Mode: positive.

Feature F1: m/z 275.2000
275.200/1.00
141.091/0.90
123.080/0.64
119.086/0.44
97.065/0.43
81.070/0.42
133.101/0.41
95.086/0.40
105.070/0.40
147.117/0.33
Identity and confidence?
Ion formula C18H27O2+; adduct and structure open. Retention 224 s.
Annotated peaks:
m/z 81.070 C6H9+
m/z 95.086 C7H11+
m/z 97.065 C6H9O+
m/z 105.070 C8H9+
m/z 119.086 C9H11+
m/z 123.080 C8H11O+
m/z 133.101 C10H13+
m/z 141.091 C8H13O2+
m/z 147.117 C11H15+
m/z 275.200 precursor

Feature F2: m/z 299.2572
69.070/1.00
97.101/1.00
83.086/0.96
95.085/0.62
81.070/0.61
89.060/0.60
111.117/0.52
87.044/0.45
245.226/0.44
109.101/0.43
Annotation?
Ion formula C18H35O3+; adduct and structure open. Retention 225 s.
Annotated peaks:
m/z 69.070 C5H9+
m/z 81.070 C6H9+
m/z 83.086 C6H11+
m/z 87.044 C4H7O2+
m/z 95.085 C7H11+
m/z 97.101 C7H13+
m/z 109.101 C8H13+
m/z 111.117 C8H15+
m/z 245.226 C18H29+

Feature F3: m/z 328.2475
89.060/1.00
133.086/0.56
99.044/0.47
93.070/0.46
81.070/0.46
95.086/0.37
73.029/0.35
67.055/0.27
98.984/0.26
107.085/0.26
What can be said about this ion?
C18H34NO4+; most likely C18H30O4 as [M+NH4]+. No structure assigned. Retention 225 s.
Annotated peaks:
m/z 67.055 C5H7+
m/z 73.029 C3H5O2+
m/z 81.070 C6H9+
m/z 93.070 C7H9+
m/z 95.086 C7H11+
m/z 99.044 C5H7O2+
m/z 107.085 C8H11+

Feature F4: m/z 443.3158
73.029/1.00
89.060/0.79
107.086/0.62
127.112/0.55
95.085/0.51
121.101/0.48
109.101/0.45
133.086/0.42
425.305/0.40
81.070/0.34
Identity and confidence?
Ion formula C28H43O4+; adduct and structure open. Retention 226 s.
Annotated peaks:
m/z 73.029 C3H5O2+
m/z 81.070 C6H9+
m/z 95.085 C7H11+
m/z 107.086 C8H11+
m/z 109.101 C8H13+
m/z 121.101 C9H13+
m/z 127.112 C8H15O+
m/z 425.305 C28H41O3+

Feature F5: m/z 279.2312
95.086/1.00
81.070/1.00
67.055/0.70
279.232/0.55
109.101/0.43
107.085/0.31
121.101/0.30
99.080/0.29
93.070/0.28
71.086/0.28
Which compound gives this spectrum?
Ion formula C18H31O2+; adduct and structure open. Class: Fatty Acyls. Retention 226 s.
Annotated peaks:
m/z 67.055 C5H7+
m/z 71.086 C5H11+
m/z 81.070 C6H9+
m/z 93.070 C7H9+
m/z 95.086 C7H11+
m/z 99.080 C6H11O+
m/z 107.085 C8H11+
m/z 109.101 C8H13+
m/z 121.101 C9H13+
m/z 279.232 precursor

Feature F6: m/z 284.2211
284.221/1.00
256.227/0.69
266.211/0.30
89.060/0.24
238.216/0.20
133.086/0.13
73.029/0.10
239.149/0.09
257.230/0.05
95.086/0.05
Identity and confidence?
Ion formula C16H30NO3+; adduct and structure open. Retention 227 s.
Annotated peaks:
m/z 73.029 C3H5O2+
m/z 95.086 C7H11+
m/z 238.216 C15H28NO+
m/z 256.227 C15H30NO2+
m/z 266.211 C16H28NO2+
m/z 284.221 precursor

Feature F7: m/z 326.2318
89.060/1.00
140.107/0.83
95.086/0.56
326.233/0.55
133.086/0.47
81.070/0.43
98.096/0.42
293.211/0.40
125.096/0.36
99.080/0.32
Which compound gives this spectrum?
Ion formula C18H32NO4+; adduct and structure open. Retention 227 s.
Annotated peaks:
m/z 81.070 C6H9+
m/z 95.086 C7H11+
m/z 98.096 C6H12N+
m/z 99.080 C6H11O+
m/z 125.096 C8H13O+
m/z 140.107 C8H14NO+
m/z 326.233 precursor

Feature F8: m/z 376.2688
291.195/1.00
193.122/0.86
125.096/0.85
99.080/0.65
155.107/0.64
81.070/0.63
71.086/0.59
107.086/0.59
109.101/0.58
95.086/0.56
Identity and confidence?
C19H38NO6+; most likely C19H34O6 as [M+NH4]+. No structure assigned. Retention 227 s.
Annotated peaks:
m/z 71.086 C5H11+
m/z 81.070 C6H9+
m/z 95.086 C7H11+
m/z 99.080 C6H11O+
m/z 107.086 C8H11+
m/z 109.101 C8H13+
m/z 125.096 C8H13O+
m/z 155.107 C9H15O2+
m/z 193.122 C12H17O2+
m/z 291.195 C18H27O3+

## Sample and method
Source given for the study: environmental samples
Instrument: Q Exactive
Study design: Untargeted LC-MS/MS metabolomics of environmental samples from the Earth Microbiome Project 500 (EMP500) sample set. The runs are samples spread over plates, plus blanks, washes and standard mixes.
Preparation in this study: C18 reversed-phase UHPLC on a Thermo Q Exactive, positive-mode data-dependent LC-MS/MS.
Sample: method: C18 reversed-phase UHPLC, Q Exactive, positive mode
Study: EMP 500 Metabolomics
